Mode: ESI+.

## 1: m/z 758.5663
184.074:100 758.566:11[C42H81NO8P+ (precursor)] 186.074:10[C8H12NO4+] 391.173:6 622.095:5 86.095:5[C5H12N+] 125.002:5 139.034:5 506.091:5 657.929:4 482.159:4 589.137:4 756.553:4 429.325:4 664.951:4 185.072:4 436.284:3 553.516:3
Annotation: Level 3: PC 34:2 | C42H80NO8P | [M+H]+. Sum composition; the individual chains are not resolved. Eluted at 4.9 min.

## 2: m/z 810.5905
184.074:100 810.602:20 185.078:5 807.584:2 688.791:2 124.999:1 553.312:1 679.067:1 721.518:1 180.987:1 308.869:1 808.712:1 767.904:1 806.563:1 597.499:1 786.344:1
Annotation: Ion C46H85NO8P+, likely [M+H]+ of C46H84NO8P; structure open. Class: Glycerophospholipids. Estimated probability 0.96. Eluted at 5.0 min.

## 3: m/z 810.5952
184.074:100 810.606:53[C46H85NO8P+ (precursor)] 628.900:15 624.499:12[C33H71NO7P+] 770.431:10 407.182:10 628.996:10 790.901:10 540.137:9 226.120:9 292.126:9 412.991:8 551.499:8[C35H67O4+] 728.660:8 807.586:8 256.991:7 770.164:7 653.179:7
Annotation: Fragments are those of a phosphatidylcholine. Mass fits PC 38:4, C46H84NO8P, as [M+H]+. Eluted at 4.5 min.

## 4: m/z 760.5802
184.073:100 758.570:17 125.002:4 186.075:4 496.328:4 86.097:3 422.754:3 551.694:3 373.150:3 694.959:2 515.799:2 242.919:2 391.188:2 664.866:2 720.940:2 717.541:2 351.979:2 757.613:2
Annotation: PC 34:1, C42H82NO8P, [M+H]+; phosphatidylcholine by its class-specific fragments. Eluted at 5.0 min.

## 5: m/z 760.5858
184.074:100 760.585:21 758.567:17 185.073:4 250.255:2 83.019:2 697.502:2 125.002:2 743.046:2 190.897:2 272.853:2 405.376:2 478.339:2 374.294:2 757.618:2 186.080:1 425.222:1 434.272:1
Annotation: Fragments are those of a phosphatidylcholine. Mass fits PC 34:1, C42H82NO8P, as [M+H]+. Sum composition; the individual chains are not resolved. Eluted at 5.1 min.

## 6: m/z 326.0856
326.085:100[C18H14ClFN3+ (precursor)] 291.118:19 290.109:6[C18H13FN3+ loss of HCl] 285.051:6 247.925:5 118.088:4 283.070:4 256.897:3 322.855:3 210.068:3[C14H9FN+] 249.081:3[C16H10FN2+ loss of C2H4ClN] 175.975:3 257.041:3 244.038:2 257.967:2 292.122:2
Annotation: Midazolam, Cc1ncc2n1-c1ccc(Cl)cc1C(c1ccccc1F)=NC2 or a close isomer (C18H13ClFN3, [M+H]+). Class: Benzodiazepines. Estimated probability 1.00. Eluted at 3.0 min.
Chance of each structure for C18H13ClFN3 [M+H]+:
0.47 Midazolam, Cc1ncc2n1-c1ccc(Cl)cc1C(c1ccccc1F)=NC2
0.53 none of these

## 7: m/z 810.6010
184.075:100[C12H10NO+] 810.595:49[C46H85NO8P+ (precursor)] 114.987:13 410.709:10 702.582:9 740.769:9 498.233:8 631.023:8 375.250:8[C23H35O4+] 665.532:8 406.287:8 436.840:7 220.141:7 720.525:7[C42H75NO6P+ loss of C4H10O2] 741.499:7 686.937:7 770.507:7 627.861:6
Annotation: Fragments are those of a phosphatidylcholine. Mass fits PC 38:4, C46H84NO8P, as [M+H]+. Eluted at 4.5 min.

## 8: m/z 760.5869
184.073:100[C5H15NO4P+] 760.582:27[C42H83NO8P+ (precursor)] 758.571:17 186.077:7 185.076:7 188.125:3 412.170:3 757.614:3 512.665:2 184.045:2 396.193:2 608.543:2 757.331:2 518.521:2 546.582:2 757.568:2 429.795:2 539.095:2
Annotation: Level 3: PC 34:1 | C42H82NO8P | [M+H]+. Eluted at 5.1 min.

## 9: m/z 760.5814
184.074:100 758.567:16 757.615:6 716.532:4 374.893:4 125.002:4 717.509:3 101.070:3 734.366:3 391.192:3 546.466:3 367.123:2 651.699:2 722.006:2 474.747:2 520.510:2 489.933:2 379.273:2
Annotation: Level 3: PC 34:1 | C42H82NO8P | [M+H]+. Sum composition; the individual chains are not resolved. Eluted at 4.9 min.

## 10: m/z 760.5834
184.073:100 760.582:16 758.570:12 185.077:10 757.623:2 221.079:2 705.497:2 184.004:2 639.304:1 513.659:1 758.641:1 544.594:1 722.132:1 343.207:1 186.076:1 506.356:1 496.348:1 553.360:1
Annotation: Level 3: PC 34:1 | C42H82NO8P | [M+H]+. Only the total of carbons and double bonds is known. Eluted at 5.1 min.

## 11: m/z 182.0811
136.076:100[C8H10NO+ loss of CH2O2] 165.055:87[C9H9O3+ loss of NH3] 182.083:29 147.045:22[C9H7O2+ loss of H2O + NH3] 123.044:20[C7H7O2+ loss of C2H5NO] 119.049:15[C8H7O+ loss of CH5NO2] 137.080:8 166.056:6 107.047:3 165.091:2
Annotation: Tyrosine, C9H11NO3, [M+H]+, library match (level 2). SMILES NC(Cc1ccc(O)cc1)C(=O)O Regioisomers cannot be ruled out by MS2. Class: Organic acids and derivatives > Carboxylic acids and derivatives. Eluted at 0.4 min.

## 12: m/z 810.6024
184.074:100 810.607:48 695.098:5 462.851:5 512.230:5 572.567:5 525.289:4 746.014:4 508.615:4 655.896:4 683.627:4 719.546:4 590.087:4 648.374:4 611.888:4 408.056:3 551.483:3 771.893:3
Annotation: [M+H]+ of PC 38:4, C46H84NO8P (rule-based lipid annotation). Eluted at 4.6 min.

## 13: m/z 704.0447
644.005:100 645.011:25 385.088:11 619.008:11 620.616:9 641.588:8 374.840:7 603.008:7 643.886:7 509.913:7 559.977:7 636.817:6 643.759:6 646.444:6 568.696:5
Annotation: No confident match or formula. Eluted at 0.7 min.

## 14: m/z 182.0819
165.054:100[C9H9O3+ loss of NH3] 136.076:73[C8H10NO+ loss of CH2O2] 182.082:24[C9H12NO3+ (precursor)] 147.044:22[C9H7O2+ loss of H2O + NH3] 123.044:17[C7H7O2+ loss of C2H5NO] 91.053:5[C7H7+ loss of C2H5NO3] 137.078:4 148.049:4 166.057:4
Annotation: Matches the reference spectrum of Tyrosine. Formula C9H11NO3, ion [M+H]+, structure NC(Cc1ccc(O)cc1)C(=O)O. (Organic acids and derivatives / Carboxylic acids and derivatives). Eluted at 0.4 min.

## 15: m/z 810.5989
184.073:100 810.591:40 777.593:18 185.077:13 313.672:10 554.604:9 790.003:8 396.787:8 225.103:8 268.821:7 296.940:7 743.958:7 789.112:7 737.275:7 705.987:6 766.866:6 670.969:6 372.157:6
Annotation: phosphatidylcholine; PC 38:4; C46H84NO8P; [M+H]+. Eluted at 4.5 min.

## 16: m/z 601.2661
299.140:100 303.133:28[C16H19N2O4+] 300.146:28 304.143:7[C19H18N3O+] 301.154:6[C17H21N2O3+] 601.265:5[C33H37N4O7+ (precursor)] 285.138:5 225.099:4 301.120:3 299.092:2 80.944:2 124.078:2 446.739:2 212.129:2 238.121:2 283.125:2 543.965:2 393.875:2
Annotation: Ion formula C33H37N4O7+; adduct and structure open. Class: Tetrapyrroles and derivatives. Estimated probability 0.95. Eluted at 3.6 min.

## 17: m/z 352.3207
335.295:100[C22H39O2+ loss of NH3] 331.303:52 352.321:51[C22H42NO2+ (precursor)] 336.299:37 95.086:18[C7H11+] 117.073:18 307.295:16 223.200:15 137.131:13[C10H17+] 151.146:13 313.286:13 97.103:11 295.278:10 85.098:9 263.976:9 289.290:9[C21H37+ loss of CH5NO2] 131.087:9 94.892:9
Annotation: Ion formula C22H42NO2+; adduct and structure open. Estimated probability 0.94. Eluted at 5.1 min.

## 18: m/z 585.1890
293.098:100 160.061:19[C6H10NO4+] 294.102:15 132.065:4[C5H10NO3+] 161.068:2 295.098:2
Annotation: Ion formula C20H33N4O16+; adduct and structure open. Class: Carboxylic acids and derivatives. Estimated probability 0.98. Eluted at 0.4 min.

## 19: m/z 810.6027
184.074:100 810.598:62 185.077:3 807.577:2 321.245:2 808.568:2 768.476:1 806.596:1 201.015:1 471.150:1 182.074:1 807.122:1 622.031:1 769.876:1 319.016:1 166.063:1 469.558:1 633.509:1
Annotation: [M+H]+ of PC 38:4, C46H84NO8P (rule-based lipid annotation). Only the total of carbons and double bonds is known. Eluted at 5.0 min.

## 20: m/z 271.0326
156.011:100[C6H6NO2S+] 271.033:37[C9H11N4O2S2+ (precursor)] 108.045:13[C6H6NO+] 157.014:9 116.029:5 92.050:3[C6H6N+] 158.009:3[C6H8NS2+] 109.047:1
Annotation: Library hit: sulfamethizole; C9H10N4O2S2; [M+H]+; S(=O)(=O)(Nc1nnc(C)s1)c1ccc(N)cc1. Compound class: Benzenoids / Benzene and substituted derivatives. Eluted at 2.5 min.

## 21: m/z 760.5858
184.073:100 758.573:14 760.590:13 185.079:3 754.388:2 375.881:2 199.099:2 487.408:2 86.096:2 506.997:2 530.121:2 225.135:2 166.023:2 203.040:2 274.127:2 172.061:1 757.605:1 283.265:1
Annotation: Lipid: PC 34:1 (C42H82NO8P, [M+H]+). Only the total of carbons and double bonds is known. Eluted at 5.0 min.

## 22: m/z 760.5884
184.074:100 760.586:34[C42H83NO8P+ (precursor)] 758.577:29 185.081:4[C9H13O4+] 575.519:3 757.615:3 664.310:3 717.755:3 336.733:3 750.187:2 723.335:2 186.129:2 501.554:2 411.784:2 402.964:2 145.070:2 434.240:2 684.682:2
Annotation: phosphatidylcholine; PC 34:1; C42H82NO8P; [M+H]+. Eluted at 5.0 min.

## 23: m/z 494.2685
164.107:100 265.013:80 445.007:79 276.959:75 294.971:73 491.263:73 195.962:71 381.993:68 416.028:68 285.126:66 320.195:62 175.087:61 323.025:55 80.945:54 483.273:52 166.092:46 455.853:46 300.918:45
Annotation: Unknown. Eluted at 2.9 min.

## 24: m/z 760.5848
184.073:100 760.578:27 758.572:21 185.078:11 199.127:9 321.241:8[C20H33O3+] 218.998:6 758.437:6 753.771:5 630.635:5 700.912:5 361.691:4 501.285:4 621.565:4 425.022:4 399.287:4 547.763:3 743.899:3
Annotation: [M+H]+ of PC 34:1, C42H82NO8P (rule-based lipid annotation). Eluted at 4.9 min.

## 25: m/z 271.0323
156.012:100[C6H6NO2S+] 271.033:43[C9H11N4O2S2+ (precursor)] 108.045:11[C6H6NO+] 157.015:11 92.050:4[C6H6N+] 158.012:4 116.027:3[C3H6N3S+] 109.048:1
Annotation: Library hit: sulfamethizole; C9H10N4O2S2; [M+H]+; Cc1nnc(NS(=O)(=O)c2ccc(N)cc2)s1. Regioisomers cannot be ruled out by MS2. Compound class: Benzene and substituted derivatives. Eluted at 2.5 min.

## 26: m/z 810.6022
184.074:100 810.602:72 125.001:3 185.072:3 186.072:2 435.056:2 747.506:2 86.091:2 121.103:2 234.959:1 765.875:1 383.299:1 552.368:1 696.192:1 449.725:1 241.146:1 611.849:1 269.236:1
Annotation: Level 3: PC 38:4 | C46H84NO8P | [M+H]+. Sum composition; the individual chains are not resolved. Eluted at 5.0 min.

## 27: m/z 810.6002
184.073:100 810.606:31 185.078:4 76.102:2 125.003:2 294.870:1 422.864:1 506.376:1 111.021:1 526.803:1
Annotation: Fragments are those of a phosphatidylcholine. Mass fits PC 38:4, C46H84NO8P, as [M+H]+. Only the total of carbons and double bonds is known. Eluted at 5.1 min.

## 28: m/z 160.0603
132.067:100[C5H10NO3+ loss of CO] 160.061:80[C6H10NO4+ (precursor)] 114.054:30[C5H8NO2+ loss of CH2O2] 88.038:10[C3H6NO2+ loss of C3H4O2] 102.054:5[C4H8NO2+ loss of C2H2O2] 125.047:4 142.093:4 104.063:4 132.091:4 86.060:3 133.089:2
Annotation: Ion formula C6H10NO4+; adduct and structure open. Estimated probability 0.96. Eluted at 0.4 min.

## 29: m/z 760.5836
184.075:100[C12H10NO+] 758.566:57 760.583:48[C42H83NO8P+ (precursor)] 757.638:8 695.432:7 758.493:7 627.332:6 496.254:6 433.473:6[C31H61+] 386.762:5 143.016:5 460.714:5 534.733:5 550.269:5 623.695:5 634.480:5[C34H69NO7P+] 209.024:5 493.334:5
Annotation: Fragments are those of a phosphatidylcholine. Mass fits PC 34:1, C42H82NO8P, as [M+H]+. Sum composition; the individual chains are not resolved. Eluted at 5.0 min.

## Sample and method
Source: Homo sapiens
Acquired on: maXis
Dataset: DrugMetabolism
